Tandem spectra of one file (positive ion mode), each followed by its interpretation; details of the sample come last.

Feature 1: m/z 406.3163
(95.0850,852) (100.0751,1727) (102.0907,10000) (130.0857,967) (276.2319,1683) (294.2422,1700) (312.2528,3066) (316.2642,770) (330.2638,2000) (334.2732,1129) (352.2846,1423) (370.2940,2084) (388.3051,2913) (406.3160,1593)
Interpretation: C21H44NO6+; most likely C21H43NO6 as [M+H]+. No structure assigned. Eluted at 561 s.
Fragment ions: 95.0850: C7H11+ | 100.0751: C5H10NO+ | 102.0907: C5H12NO+ | 130.0857: C6H12NO2+ | 276.2319: C18H30NO+ | 294.2422: C18H32NO2+ | 312.2528: C18H34NO3+ (C3H10O3 lost) | 334.2732: C21H36NO2+ (H8O4 lost) | 370.2940: C21H40NO4+ (2 H2O lost) | 388.3051: C21H42NO5+ (H2O lost) | 406.3160: precursor

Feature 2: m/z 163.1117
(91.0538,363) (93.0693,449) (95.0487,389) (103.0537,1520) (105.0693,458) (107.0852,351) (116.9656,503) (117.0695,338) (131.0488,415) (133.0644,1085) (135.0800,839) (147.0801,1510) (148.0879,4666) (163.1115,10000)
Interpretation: The ion is C11H15O+. Eluted at 562 s.
Fragment ions: 91.0538: C7H7+ (C4H8O lost) | 93.0693: C7H9+ (C4H6O lost) | 95.0487: C6H7O+ (C5H8 lost) | 103.0537: C8H7+ (C3H8O lost) | 105.0693: C8H9+ (C3H6O lost) | 107.0852: C8H11+ (C3H4O lost) | 117.0695: C9H9+ (C2H6O lost) | 133.0644: C9H9O+ (C2H6 lost) | 135.0800: C9H11O+ (C2H4 lost) | 147.0801: C10H11O+ (CH4 lost) | 148.0879: C10H12O+• | 163.1115: precursor

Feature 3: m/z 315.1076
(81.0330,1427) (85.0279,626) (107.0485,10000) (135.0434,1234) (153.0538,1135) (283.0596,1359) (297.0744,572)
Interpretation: C14H19O8+; most likely C14H18O8 as [M+H]+. No structure assigned. Eluted at 562 s.
Fragment ions: 81.0330: C5H5O+ | 85.0279: C4H5O2+ | 107.0485: C7H7O+ | 135.0434: C8H7O2+ | 153.0538: C8H9O3+

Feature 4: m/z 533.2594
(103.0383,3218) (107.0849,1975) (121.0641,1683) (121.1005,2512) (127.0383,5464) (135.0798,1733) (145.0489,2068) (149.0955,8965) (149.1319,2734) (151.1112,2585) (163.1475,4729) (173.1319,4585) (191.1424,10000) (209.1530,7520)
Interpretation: The ion is C25H41O12+. Eluted at 562 s.
Fragment ions: 103.0383: C4H7O3+ | 107.0849: C8H11+ | 121.0641: C8H9O+ | 121.1005: C9H13+ | 127.0383: C6H7O3+ | 135.0798: C9H11O+ | 145.0489: C6H9O4+ | 149.0955: C10H13O+ | 149.1319: C11H17+ | 151.1112: C10H15O+ | 163.1475: C12H19+ | 173.1319: C13H17+ | 191.1424: C13H19O+ | 209.1530: C13H21O2+

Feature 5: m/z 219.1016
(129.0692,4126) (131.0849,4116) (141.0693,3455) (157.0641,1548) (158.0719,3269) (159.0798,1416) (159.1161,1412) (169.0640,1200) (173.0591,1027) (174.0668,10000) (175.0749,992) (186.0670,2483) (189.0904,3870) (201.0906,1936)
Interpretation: The ion is C13H15O3+. Eluted at 562 s.
Fragment ions: 129.0692: C10H9+ (C3H6O3 lost) | 131.0849: C10H11+ (C3H4O3 lost) | 141.0693: C11H9+ (C2H6O3 lost) | 157.0641: C11H9O+ (C2H6O2 lost) | 158.0719: C11H10O+• | 159.0798: C11H11O+ (C2H4O2 lost) | 169.0640: C12H9O+ (CH6O2 lost) | 173.0591: C11H9O2+ (C2H6O lost) | 174.0668: C11H10O2+• | 175.0749: C11H11O2+ (C2H4O lost) | 186.0670: C12H10O2+• | 189.0904: C12H13O2+ (CH2O lost) | 201.0906: C13H13O2+ (H2O lost)

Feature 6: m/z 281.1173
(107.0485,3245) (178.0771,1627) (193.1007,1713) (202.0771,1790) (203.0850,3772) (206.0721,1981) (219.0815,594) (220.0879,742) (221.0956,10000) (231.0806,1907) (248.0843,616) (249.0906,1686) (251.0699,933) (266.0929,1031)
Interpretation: The ion is C18H17O3+. Eluted at 563 s.
Fragment ions: 107.0485: C7H7O+ | 178.0771: C14H10+• | 193.1007: C15H13+ (C3H4O3 lost) | 202.0771: C16H10+• | 203.0850: C16H11+ (C2H6O3 lost) | 206.0721: C15H10O+• | 221.0956: C16H13O+ (C2H4O2 lost) | 249.0906: C17H13O2+ (CH4O lost) | 251.0699: C16H11O3+ (C2H6 lost) | 266.0929: C17H14O3+•

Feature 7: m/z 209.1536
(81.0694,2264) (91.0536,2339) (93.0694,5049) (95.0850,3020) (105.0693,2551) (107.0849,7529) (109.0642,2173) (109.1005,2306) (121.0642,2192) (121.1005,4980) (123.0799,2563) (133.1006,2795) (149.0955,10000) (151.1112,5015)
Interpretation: The ion is C13H21O2+. Possibly formed in the source. Eluted at 563 s.
Fragment ions: 81.0694: C6H9+ | 91.0536: C7H7+ | 93.0694: C7H9+ | 95.0850: C7H11+ | 105.0693: C8H9+ | 107.0849: C8H11+ | 109.0642: C7H9O+ | 109.1005: C8H13+ | 121.0642: C8H9O+ (C5H12O lost) | 121.1005: C9H13+ (C4H8O2 lost) | 123.0799: C8H11O+ (C5H10O lost) | 133.1006: C10H13+ (C3H8O2 lost) | 149.0955: C10H13O+ (C3H8O lost) | 151.1112: C10H15O+ (C3H6O lost)

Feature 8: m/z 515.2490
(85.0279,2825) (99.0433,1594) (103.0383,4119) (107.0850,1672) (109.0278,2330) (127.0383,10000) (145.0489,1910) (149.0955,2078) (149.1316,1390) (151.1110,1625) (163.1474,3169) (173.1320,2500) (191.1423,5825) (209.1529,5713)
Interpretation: The ion is C25H39O11+. Eluted at 563 s.
Fragment ions: 85.0279: C4H5O2+ | 99.0433: C5H7O2+ | 103.0383: C4H7O3+ | 107.0850: C8H11+ | 109.0278: C6H5O2+ | 127.0383: C6H7O3+ | 145.0489: C6H9O4+ | 149.0955: C10H13O+ | 149.1316: C11H17+ | 151.1110: C10H15O+ | 163.1474: C12H19+ | 173.1320: C13H17+ | 191.1423: C13H19O+ | 209.1529: C13H21O2+

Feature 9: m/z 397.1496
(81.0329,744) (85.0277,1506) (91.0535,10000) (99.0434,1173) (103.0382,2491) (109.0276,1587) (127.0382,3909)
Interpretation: The ion is C19H25O9+. Eluted at 564 s.
Chance of each structure: CC(O)(CC(=O)O)CC(=O)OCC1OC(OCc2ccccc2)C(O)C(O)C1O as [M+H-H2O]+ 0.30 | CC(=O)OCC1OC(OCc2ccccc2)C(O)C(OC(C)=O)C1OC(C)=O as [M+H]+ 0.12 | not listed 0.58
Fragment ions: 81.0329: C5H5O+ | 85.0277: C4H5O2+ | 91.0535: C7H7+ | 99.0434: C5H7O2+ | 103.0382: C4H7O3+ | 109.0276: C6H5O2+ | 127.0382: C6H7O3+

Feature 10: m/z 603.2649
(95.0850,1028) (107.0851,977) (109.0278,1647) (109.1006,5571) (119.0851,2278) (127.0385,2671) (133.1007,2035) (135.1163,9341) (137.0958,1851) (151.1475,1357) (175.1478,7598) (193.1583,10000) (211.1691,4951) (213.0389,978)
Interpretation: The ion is C28H43O14+. Eluted at 566 s.
Fragment ions: 95.0850: C7H11+ | 107.0851: C8H11+ | 109.0278: C6H5O2+ | 109.1006: C8H13+ | 119.0851: C9H11+ | 127.0385: C6H7O3+ | 133.1007: C10H13+ | 135.1163: C10H15+ | 137.0958: C9H13O+ | 151.1475: C11H19+ | 175.1478: C13H19+ | 193.1583: C13H21O+ | 211.1691: C13H23O2+ | 213.0389: C9H9O6+

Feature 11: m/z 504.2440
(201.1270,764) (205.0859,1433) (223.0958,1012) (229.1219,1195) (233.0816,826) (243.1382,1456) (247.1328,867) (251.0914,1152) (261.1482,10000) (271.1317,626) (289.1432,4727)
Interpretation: C23H38NO11+; most likely C23H34O11 as [M+NH4]+. No structure assigned. Eluted at 566 s.
Fragment ions: 201.1270: C14H17O+ | 205.0859: C12H13O3+ | 223.0958: C12H15O4+ | 229.1219: C15H17O2+ | 247.1328: C15H19O3+ | 261.1482: C16H21O3+ | 271.1317: C17H19O3+

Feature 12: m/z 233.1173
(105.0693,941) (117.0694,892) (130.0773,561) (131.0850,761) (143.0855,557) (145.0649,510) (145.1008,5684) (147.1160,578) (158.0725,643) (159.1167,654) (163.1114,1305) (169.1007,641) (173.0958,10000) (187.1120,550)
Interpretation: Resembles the [M+H]+ spectrum of Leucodin (CC1=CC(=O)C2=C(C)CCC3C(C)C(=O)OC3C12, m/z 247.1329); the precursor differs by -CH2. (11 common, 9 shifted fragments) Formula C14H16O3, [M+H]+. Treat the relationship as a lead only. Eluted at 567 s.
Fragment ions: 105.0693: C8H9+ | 117.0694: C9H9+ | 131.0850: C10H11+ | 143.0855: C11H11+ (C3H6O3 lost) | 145.1008: C11H13+ (C3H4O3 lost) | 147.1160: C11H15+ (C3H2O3 lost) | 163.1114: C11H15O+ (C3H2O2 lost) | 169.1007: C13H13+ (CH2O2 + H2O lost) | 173.0958: C12H13O+ (C2H4O2 lost)

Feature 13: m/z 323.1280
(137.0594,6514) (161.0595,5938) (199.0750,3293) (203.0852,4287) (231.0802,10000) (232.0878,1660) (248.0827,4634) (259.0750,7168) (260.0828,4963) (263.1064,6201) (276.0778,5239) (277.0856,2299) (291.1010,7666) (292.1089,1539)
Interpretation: The ion is C20H19O4+. Eluted at 568 s.
Fragment ions: 137.0594: C8H9O2+ | 161.0595: C10H9O2+ | 199.0750: C13H11O2+ | 203.0852: C16H11+ | 231.0802: C17H11O+ (C3H8O3 lost) | 232.0878: C17H12O+• | 248.0827: C17H12O2+• | 259.0750: C18H11O2+ (C2H8O2 lost) | 260.0828: C18H12O2+• | 263.1064: C18H15O2+ (C2H4O2 lost) | 276.0778: C18H12O3+• | 277.0856: C18H13O3+ (C2H6O lost) | 291.1010: C19H15O3+ (CH4O lost) | 292.1089: C19H16O3+•

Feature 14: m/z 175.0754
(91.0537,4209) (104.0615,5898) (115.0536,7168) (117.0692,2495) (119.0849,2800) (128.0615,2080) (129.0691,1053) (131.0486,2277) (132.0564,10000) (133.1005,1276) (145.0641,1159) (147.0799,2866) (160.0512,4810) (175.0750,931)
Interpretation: The ion is C11H11O2+. Eluted at 569 s.
Fragment ions: 91.0537: C7H7+ (C4H4O2 lost) | 104.0615: C8H8+• | 115.0536: C9H7+ (C2H4O2 lost) | 117.0692: C9H9+ (C2H2O2 lost) | 119.0849: C9H11+ (C2O2 lost) | 128.0615: C10H8+• | 129.0691: C10H9+ (CH2O2 lost) | 131.0486: C9H7O+ (C2H4O lost) | 132.0564: C9H8O+• | 145.0641: C10H9O+ (CH2O lost) | 147.0799: C10H11O+ (CO lost) | 160.0512: C10H8O2+• | 175.0750: precursor

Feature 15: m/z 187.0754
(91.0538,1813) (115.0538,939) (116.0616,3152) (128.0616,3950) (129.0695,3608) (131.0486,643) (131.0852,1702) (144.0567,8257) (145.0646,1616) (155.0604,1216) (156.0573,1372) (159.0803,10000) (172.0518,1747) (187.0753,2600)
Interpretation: The ion is C12H11O2+. Eluted at 570 s.
Fragment ions: 91.0538: C7H7+ (C5H4O2 lost) | 115.0538: C9H7+ (C3H4O2 lost) | 116.0616: C9H8+• | 128.0616: C10H8+• | 129.0695: C10H9+ (C2H2O2 lost) | 131.0486: C9H7O+ (C3H4O lost) | 131.0852: C10H11+ (C2O2 lost) | 144.0567: C10H8O+• | 145.0646: C10H9O+ (C2H2O lost) | 159.0803: C11H11O+ (CO lost) | 172.0518: C11H8O2+• | 187.0753: precursor

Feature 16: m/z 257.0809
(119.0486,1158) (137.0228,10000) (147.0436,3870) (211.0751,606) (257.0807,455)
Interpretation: The ion is C15H13O4+. Eluted at 570 s.
Fragment ions: 119.0486: C8H7O+ | 137.0228: C7H5O3+ | 147.0436: C9H7O2+ | 211.0751: C14H11O2+ (CH2O2 lost) | 257.0807: precursor

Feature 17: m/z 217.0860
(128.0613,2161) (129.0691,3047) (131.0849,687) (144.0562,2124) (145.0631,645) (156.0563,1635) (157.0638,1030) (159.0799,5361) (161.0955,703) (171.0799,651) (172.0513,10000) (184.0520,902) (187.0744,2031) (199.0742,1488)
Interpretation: The ion is C13H13O3+. Eluted at 570 s.
Fragment ions: 128.0613: C10H8+• | 129.0691: C10H9+ (C3H4O3 lost) | 131.0849: C10H11+ (C3H2O3 lost) | 144.0562: C10H8O+• | 156.0563: C11H8O+• | 157.0638: C11H9O+ (C2H4O2 lost) | 159.0799: C11H11O+ (C2H2O2 lost) | 161.0955: C11H13O+ (C2O2 lost) | 171.0799: C12H11O+ (CH2O2 lost) | 172.0513: C11H8O2+• | 187.0744: C12H11O2+ (CH2O lost) | 199.0742: C13H11O2+ (H2O lost)

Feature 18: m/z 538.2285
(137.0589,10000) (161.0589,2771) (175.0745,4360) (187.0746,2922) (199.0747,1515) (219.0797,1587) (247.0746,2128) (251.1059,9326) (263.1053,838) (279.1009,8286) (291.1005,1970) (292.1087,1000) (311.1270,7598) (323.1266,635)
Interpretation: Formula C26H32O11, ion [M+NH4]+. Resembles Dehydrodiconiferyl alcohol 4-O-beta-D-glucopyranoside (COc1cc(C2Oc3c(OC)cc(C=CCO)cc3C2CO)ccc1OC1OC(CO)C(O)C(O)C1O) but not peak for peak; possibly an isomer. Eluted at 570 s.
Fragment ions: 137.0589: C8H9O2+ | 161.0589: C10H9O2+ | 175.0745: C11H11O2+ | 187.0746: C12H11O2+ | 199.0747: C13H11O2+ | 219.0797: C16H11O+ | 247.0746: C17H11O2+ | 251.1059: C17H15O2+ | 279.1009: C18H15O3+ | 291.1005: C19H15O3+ | 292.1087: C19H16O3+• | 311.1270: C19H19O4+

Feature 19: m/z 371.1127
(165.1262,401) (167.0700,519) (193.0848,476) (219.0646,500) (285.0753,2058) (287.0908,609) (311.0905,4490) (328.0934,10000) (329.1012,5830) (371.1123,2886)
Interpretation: The ion is C20H19O7+. Eluted at 570 s.
Fragment ions: 167.0700: C9H11O3+ | 193.0848: C11H13O3+ | 219.0646: C12H11O4+ | 285.0753: C16H13O5+ (C4H6O2 lost) | 287.0908: C16H15O5+ (C4H4O2 lost) | 311.0905: C18H15O5+ (C2H4O2 lost) | 328.0934: C18H16O6+• | 329.1012: C18H17O6+ (C2H2O lost) | 371.1123: precursor

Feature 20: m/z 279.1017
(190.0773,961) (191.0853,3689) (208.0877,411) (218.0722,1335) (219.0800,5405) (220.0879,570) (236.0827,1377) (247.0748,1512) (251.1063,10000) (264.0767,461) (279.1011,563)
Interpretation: The ion is C18H15O3+. Eluted at 571 s.
Fragment ions: 191.0853: C15H11+ (C3H4O3 lost) | 218.0722: C16H10O+• | 219.0800: C16H11O+ (C2H4O2 lost) | 236.0827: C16H12O2+• | 247.0748: C17H11O2+ (CH4O lost) | 251.1063: C17H15O2+ (CO lost) | 279.1011: precursor

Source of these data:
Source: Sorghum bicolor
Instrument: Orbitrap Fusion
Strain: accession PI29
Method: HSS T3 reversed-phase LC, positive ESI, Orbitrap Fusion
Material: root
Study: Sorghum Root Metabolomics
MassIVE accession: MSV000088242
